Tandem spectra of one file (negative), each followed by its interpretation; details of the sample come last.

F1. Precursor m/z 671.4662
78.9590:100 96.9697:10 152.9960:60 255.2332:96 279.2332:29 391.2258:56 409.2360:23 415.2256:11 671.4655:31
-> [M-H]- of PA 16:0_18:2, C37H69O8P (rule-based lipid annotation).
Peaks:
m/z 671.4655 C37H68O8P- (precursor)
m/z 415.2256 C21H36O6P-
m/z 409.2360 C19H38O7P-
m/z 391.2258 C19H36O6P-
m/z 279.2332 C18H31O2-
m/z 255.2332 C16H31O2-
m/z 152.9960 C3H6O5P-
m/z 96.9697 H2O4P-
m/z 78.9590 O3P-

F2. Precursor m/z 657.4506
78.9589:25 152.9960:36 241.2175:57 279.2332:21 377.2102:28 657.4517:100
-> Level 3: PA 15:0_18:2 | C36H67O8P | [M-H]-.
Peaks:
m/z 657.4517 C36H66O8P- (precursor)
m/z 377.2102 C18H34O6P-
m/z 279.2332 C18H31O2-
m/z 241.2175 C15H29O2-
m/z 152.9960 C3H6O5P-
m/z 78.9589 O3P-

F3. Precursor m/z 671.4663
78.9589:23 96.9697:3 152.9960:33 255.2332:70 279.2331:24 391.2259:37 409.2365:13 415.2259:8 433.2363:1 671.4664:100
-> PA 16:0_18:2, C37H69O8P, [M-H]-; phosphatidic acid by its class-specific fragments.
Peaks:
m/z 671.4664 C37H68O8P- (precursor)
m/z 415.2259 C21H36O6P-
m/z 409.2365 C19H38O7P-
m/z 391.2259 C19H36O6P-
m/z 279.2331 C18H31O2-
m/z 255.2332 C16H31O2-
m/z 152.9960 C3H6O5P-
m/z 96.9697 H2O4P-
m/z 78.9589 O3P-

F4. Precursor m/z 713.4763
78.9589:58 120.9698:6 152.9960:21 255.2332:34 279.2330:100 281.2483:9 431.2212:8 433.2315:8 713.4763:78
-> Ion formula C39H70O9P-; adduct and structure open. Class: Glycerophospholipids. (p = 0.90).
Peaks:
m/z 713.4763 C39H70O9P- (precursor)
m/z 431.2212 C21H36O7P-
m/z 281.2483 C18H33O2-
m/z 279.2330 C18H31O2-
m/z 255.2332 C16H31O2-
m/z 152.9960 C3H6O5P-
m/z 120.9698 C2H2O4P-
m/z 78.9589 O3P-

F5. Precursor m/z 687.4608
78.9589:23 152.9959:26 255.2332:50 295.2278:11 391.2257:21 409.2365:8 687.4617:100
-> Ion formula C37H68O9P-; adduct and structure open. Class: Glycerophospholipids. (p = 0.99).
Peaks:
m/z 687.4617 C37H68O9P- (precursor)
m/z 409.2365 C19H38O7P-
m/z 391.2257 C19H36O6P-
m/z 295.2278 C18H31O3-
m/z 255.2332 C16H31O2-
m/z 152.9959 C3H6O5P-
m/z 78.9589 O3P-

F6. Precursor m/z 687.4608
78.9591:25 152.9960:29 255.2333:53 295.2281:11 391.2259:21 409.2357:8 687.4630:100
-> Ion formula C37H68O9P-; adduct and structure open. Class: Glycerophospholipids. (p = 0.99).
Peaks:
m/z 687.4630 C37H68O9P- (precursor)
m/z 409.2357 C19H38O7P-
m/z 391.2259 C19H36O6P-
m/z 295.2281 C18H31O3-
m/z 255.2333 C16H31O2-
m/z 152.9960 C3H6O5P-
m/z 78.9591 O3P-

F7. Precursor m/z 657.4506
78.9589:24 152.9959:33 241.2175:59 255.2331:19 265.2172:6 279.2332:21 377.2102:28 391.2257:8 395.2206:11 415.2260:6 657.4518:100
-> phosphatidic acid; PA 15:0_18:2; C36H67O8P; [M-H]-.
Peaks:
m/z 657.4518 C36H66O8P- (precursor)
m/z 415.2260 C21H36O6P-
m/z 395.2206 C18H36O7P-
m/z 391.2257 C19H36O6P-
m/z 377.2102 C18H34O6P-
m/z 279.2332 C18H31O2-
m/z 265.2172 C17H29O2-
m/z 255.2331 C16H31O2-
m/z 241.2175 C15H29O2-
m/z 152.9959 C3H6O5P-
m/z 78.9589 O3P-

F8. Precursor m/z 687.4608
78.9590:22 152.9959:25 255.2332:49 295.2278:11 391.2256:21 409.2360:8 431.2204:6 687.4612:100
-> Ion formula C37H68O9P-; adduct and structure open. Class: Glycerophospholipids. (p = 0.99).
Peaks:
m/z 687.4612 C37H68O9P- (precursor)
m/z 431.2204 C21H36O7P-
m/z 409.2360 C19H38O7P-
m/z 391.2256 C19H36O6P-
m/z 295.2278 C18H31O3-
m/z 255.2332 C16H31O2-
m/z 152.9959 C3H6O5P-
m/z 78.9590 O3P-

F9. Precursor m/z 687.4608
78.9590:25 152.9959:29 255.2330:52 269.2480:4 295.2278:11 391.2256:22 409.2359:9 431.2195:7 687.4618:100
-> Ion formula C37H68O9P-; adduct and structure open. Class: Glycerophospholipids. (p = 0.99).
Peaks:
m/z 687.4618 C37H68O9P- (precursor)
m/z 431.2195 C21H36O7P-
m/z 409.2359 C19H38O7P-
m/z 391.2256 C19H36O6P-
m/z 295.2278 C18H31O3-
m/z 269.2480 C17H33O2-
m/z 255.2330 C16H31O2-
m/z 152.9959 C3H6O5P-
m/z 78.9590 O3P-

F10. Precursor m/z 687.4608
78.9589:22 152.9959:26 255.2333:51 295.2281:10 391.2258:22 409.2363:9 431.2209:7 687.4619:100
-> Ion formula C37H68O9P-; adduct and structure open. Class: Glycerophospholipids. (p = 0.99).
Peaks:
m/z 687.4619 C37H68O9P- (precursor)
m/z 431.2209 C21H36O7P-
m/z 409.2363 C19H38O7P-
m/z 391.2258 C19H36O6P-
m/z 295.2281 C18H31O3-
m/z 255.2333 C16H31O2-
m/z 152.9959 C3H6O5P-
m/z 78.9589 O3P-

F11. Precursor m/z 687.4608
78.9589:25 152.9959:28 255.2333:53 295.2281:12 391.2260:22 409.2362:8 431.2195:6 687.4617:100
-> Ion formula C37H68O9P-; adduct and structure open. Class: Glycerophospholipids. (p = 0.99).
Peaks:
m/z 687.4617 C37H68O9P- (precursor)
m/z 431.2195 C21H36O7P-
m/z 409.2362 C19H38O7P-
m/z 391.2260 C19H36O6P-
m/z 295.2281 C18H31O3-
m/z 255.2333 C16H31O2-
m/z 152.9959 C3H6O5P-
m/z 78.9589 O3P-

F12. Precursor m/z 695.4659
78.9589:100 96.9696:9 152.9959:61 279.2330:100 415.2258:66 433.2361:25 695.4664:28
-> Head-group and chain ions give phosphatidic acid: PA 18:2_18:2, C39H69O8P, [M-H]-.
Peaks:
m/z 695.4664 C39H68O8P- (precursor)
m/z 433.2361 C21H38O7P-
m/z 415.2258 C21H36O6P-
m/z 279.2330 C18H31O2-
m/z 152.9959 C3H6O5P-
m/z 96.9696 H2O4P-
m/z 78.9589 O3P-

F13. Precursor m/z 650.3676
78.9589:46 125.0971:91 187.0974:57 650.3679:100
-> Ion C31H57NO11P-, likely [M-H]- of C31H58NO11P; structure open. Class: Glycerophospholipids. (p = 0.98).
Candidates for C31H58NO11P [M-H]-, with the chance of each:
CCCCCCCCCCCCCCCC(=O)OCC(COP(=O)(O)OCCNC=O)OC(=O)CCCCCCCC(=O)O (in silico), p=0.19
something else, p=0.81
Peaks:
m/z 650.3679 C31H57NO11P- (precursor)
m/z 187.0974 C9H15O4-
m/z 125.0971 C8H13O-
m/z 78.9589 O3P-

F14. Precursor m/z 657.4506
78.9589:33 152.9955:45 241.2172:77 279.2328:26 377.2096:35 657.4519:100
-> Level 3: PA 15:0_18:2 | C36H67O8P | [M-H]-.
Peaks:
m/z 657.4519 C36H66O8P- (precursor)
m/z 377.2096 C18H34O6P-
m/z 279.2328 C18H31O2-
m/z 241.2172 C15H29O2-
m/z 152.9955 C3H6O5P-
m/z 78.9589 O3P-

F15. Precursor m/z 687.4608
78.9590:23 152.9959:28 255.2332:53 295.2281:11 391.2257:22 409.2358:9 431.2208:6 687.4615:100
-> Ion formula C37H68O9P-; adduct and structure open. Class: Glycerophospholipids. (p = 0.99).
Peaks:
m/z 687.4615 C37H68O9P- (precursor)
m/z 431.2208 C21H36O7P-
m/z 409.2358 C19H38O7P-
m/z 391.2257 C19H36O6P-
m/z 295.2281 C18H31O3-
m/z 255.2332 C16H31O2-
m/z 152.9959 C3H6O5P-
m/z 78.9590 O3P-

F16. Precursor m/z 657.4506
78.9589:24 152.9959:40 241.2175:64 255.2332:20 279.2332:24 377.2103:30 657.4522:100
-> Level 3: PA 15:0_18:2 | C36H67O8P | [M-H]-. Double-bond positions are not determined.
Peaks:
m/z 657.4522 C36H66O8P- (precursor)
m/z 377.2103 C18H34O6P-
m/z 279.2332 C18H31O2-
m/z 255.2332 C16H31O2-
m/z 241.2175 C15H29O2-
m/z 152.9959 C3H6O5P-
m/z 78.9589 O3P-

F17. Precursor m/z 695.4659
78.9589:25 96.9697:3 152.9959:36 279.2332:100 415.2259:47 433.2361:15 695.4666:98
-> Lipid: PA 18:2_18:2 (C39H69O8P, [M-H]-).
Peaks:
m/z 695.4666 C39H68O8P- (precursor)
m/z 433.2361 C21H38O7P-
m/z 415.2259 C21H36O6P-
m/z 279.2332 C18H31O2-
m/z 152.9959 C3H6O5P-
m/z 78.9589 O3P-

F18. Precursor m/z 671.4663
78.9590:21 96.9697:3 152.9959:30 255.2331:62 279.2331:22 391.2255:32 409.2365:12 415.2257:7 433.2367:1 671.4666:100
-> Level 3: PA 16:0_18:2 | C37H69O8P | [M-H]-.
Peaks:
m/z 671.4666 C37H68O8P- (precursor)
m/z 415.2257 C21H36O6P-
m/z 409.2365 C19H38O7P-
m/z 391.2255 C19H36O6P-
m/z 279.2331 C18H31O2-
m/z 255.2331 C16H31O2-
m/z 152.9959 C3H6O5P-
m/z 96.9697 H2O4P-
m/z 78.9590 O3P-

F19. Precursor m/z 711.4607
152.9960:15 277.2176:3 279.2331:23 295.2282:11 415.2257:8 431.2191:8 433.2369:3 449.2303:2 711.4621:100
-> Ion formula C39H68O9P-; adduct and structure open. Class: Glycerophospholipids. (p = 1.00).
Peaks:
m/z 711.4621 C39H68O9P- (precursor)
m/z 449.2303 C21H38O8P-
m/z 433.2369 C21H38O7P-
m/z 415.2257 C21H36O6P-
m/z 295.2282 C18H31O3-
m/z 279.2331 C18H31O2-
m/z 277.2176 C18H29O2-
m/z 152.9960 C3H6O5P-

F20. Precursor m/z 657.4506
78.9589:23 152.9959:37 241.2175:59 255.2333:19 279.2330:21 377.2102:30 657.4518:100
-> phosphatidic acid; PA 15:0_18:2; C36H67O8P; [M-H]-.
Peaks:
m/z 657.4518 C36H66O8P- (precursor)
m/z 377.2102 C18H34O6P-
m/z 279.2330 C18H31O2-
m/z 255.2333 C16H31O2-
m/z 241.2175 C15H29O2-
m/z 152.9959 C3H6O5P-
m/z 78.9589 O3P-

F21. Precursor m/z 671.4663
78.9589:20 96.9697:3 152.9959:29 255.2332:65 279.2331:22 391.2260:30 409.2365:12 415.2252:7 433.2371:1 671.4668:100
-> phosphatidic acid; PA 16:0_18:2; C37H69O8P; [M-H]-.
Peaks:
m/z 671.4668 C37H68O8P- (precursor)
m/z 415.2252 C21H36O6P-
m/z 409.2365 C19H38O7P-
m/z 391.2260 C19H36O6P-
m/z 279.2331 C18H31O2-
m/z 255.2332 C16H31O2-
m/z 152.9959 C3H6O5P-
m/z 96.9697 H2O4P-
m/z 78.9589 O3P-

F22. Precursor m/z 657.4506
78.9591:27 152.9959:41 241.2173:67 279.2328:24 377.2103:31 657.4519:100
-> Level 3: PA 15:0_18:2 | C36H67O8P | [M-H]-.
Peaks:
m/z 657.4519 C36H66O8P- (precursor)
m/z 377.2103 C18H34O6P-
m/z 279.2328 C18H31O2-
m/z 241.2173 C15H29O2-
m/z 152.9959 C3H6O5P-
m/z 78.9591 O3P-

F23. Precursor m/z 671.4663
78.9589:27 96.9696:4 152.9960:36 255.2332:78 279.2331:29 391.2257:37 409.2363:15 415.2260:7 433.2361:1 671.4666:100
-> Fragments are those of a phosphatidic acid. Mass fits PA 16:0_18:2, C37H69O8P, as [M-H]-. Double-bond positions are not determined.
Peaks:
m/z 671.4666 C37H68O8P- (precursor)
m/z 415.2260 C21H36O6P-
m/z 409.2363 C19H38O7P-
m/z 391.2257 C19H36O6P-
m/z 279.2331 C18H31O2-
m/z 255.2332 C16H31O2-
m/z 152.9960 C3H6O5P-
m/z 96.9696 H2O4P-
m/z 78.9589 O3P-

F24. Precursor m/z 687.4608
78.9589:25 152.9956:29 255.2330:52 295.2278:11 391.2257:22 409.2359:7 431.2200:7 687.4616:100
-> Ion formula C37H68O9P-; adduct and structure open. Class: Glycerophospholipids. (p = 0.99).
Peaks:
m/z 687.4616 C37H68O9P- (precursor)
m/z 431.2200 C21H36O7P-
m/z 409.2359 C19H38O7P-
m/z 391.2257 C19H36O6P-
m/z 295.2278 C18H31O3-
m/z 255.2330 C16H31O2-
m/z 152.9956 C3H6O5P-
m/z 78.9589 O3P-

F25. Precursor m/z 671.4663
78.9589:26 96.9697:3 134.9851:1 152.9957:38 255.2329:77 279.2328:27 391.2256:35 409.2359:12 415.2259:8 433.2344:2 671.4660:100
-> Level 3: PA 16:0_18:2 | C37H69O8P | [M-H]-. Chain lengths come from the fragments; sn-positions and double-bond positions are open.
Peaks:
m/z 671.4660 C37H68O8P- (precursor)
m/z 415.2259 C21H36O6P-
m/z 409.2359 C19H38O7P-
m/z 391.2256 C19H36O6P-
m/z 279.2328 C18H31O2-
m/z 255.2329 C16H31O2-
m/z 152.9957 C3H6O5P-
m/z 78.9589 O3P-

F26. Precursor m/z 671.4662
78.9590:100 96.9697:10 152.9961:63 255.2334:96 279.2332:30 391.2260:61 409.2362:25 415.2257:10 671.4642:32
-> Level 3: PA 16:0_18:2 | C37H69O8P | [M-H]-.
Peaks:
m/z 671.4642 C37H68O8P- (precursor)
m/z 415.2257 C21H36O6P-
m/z 409.2362 C19H38O7P-
m/z 391.2260 C19H36O6P-
m/z 279.2332 C18H31O2-
m/z 255.2334 C16H31O2-
m/z 152.9961 C3H6O5P-
m/z 96.9697 H2O4P-
m/z 78.9590 O3P-

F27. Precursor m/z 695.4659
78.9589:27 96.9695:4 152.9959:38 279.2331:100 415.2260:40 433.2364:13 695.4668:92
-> [M-H]- of PA 18:2_18:2, C39H69O8P (rule-based lipid annotation).
Peaks:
m/z 695.4668 C39H68O8P- (precursor)
m/z 433.2364 C21H38O7P-
m/z 415.2260 C21H36O6P-
m/z 279.2331 C18H31O2-
m/z 152.9959 C3H6O5P-
m/z 78.9589 O3P-

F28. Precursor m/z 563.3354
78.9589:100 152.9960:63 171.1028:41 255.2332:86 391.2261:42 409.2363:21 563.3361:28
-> Ion formula C28H52O9P-; adduct and structure open. (p = 1.00).
Peaks:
m/z 563.3361 C28H52O9P- (precursor)
m/z 409.2363 C19H38O7P-
m/z 391.2261 C19H36O6P-
m/z 255.2332 C16H31O2-
m/z 171.1028 C9H15O3-
m/z 152.9960 C3H6O5P-
m/z 78.9589 O3P-

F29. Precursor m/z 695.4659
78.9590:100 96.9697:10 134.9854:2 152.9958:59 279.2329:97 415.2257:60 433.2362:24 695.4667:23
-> Head-group and chain ions give phosphatidic acid: PA 18:2_18:2, C39H69O8P, [M-H]-.
Peaks:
m/z 695.4667 C39H68O8P- (precursor)
m/z 433.2362 C21H38O7P-
m/z 415.2257 C21H36O6P-
m/z 279.2329 C18H31O2-
m/z 152.9958 C3H6O5P-
m/z 96.9697 H2O4P-
m/z 78.9590 O3P-
